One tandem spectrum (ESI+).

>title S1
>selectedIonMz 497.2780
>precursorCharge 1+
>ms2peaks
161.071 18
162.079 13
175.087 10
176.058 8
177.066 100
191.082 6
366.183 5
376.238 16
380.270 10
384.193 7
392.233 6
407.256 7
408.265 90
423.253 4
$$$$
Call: No confident match or formula. It comes off at 71.3 min.

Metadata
Sample origin: Streptomyces coelicolor
Instrument: Diones UltiMate 3000
Preparation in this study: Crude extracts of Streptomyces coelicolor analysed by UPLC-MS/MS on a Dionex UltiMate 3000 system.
Study: Streptomyces data August 2019
Tags: Streptomyces
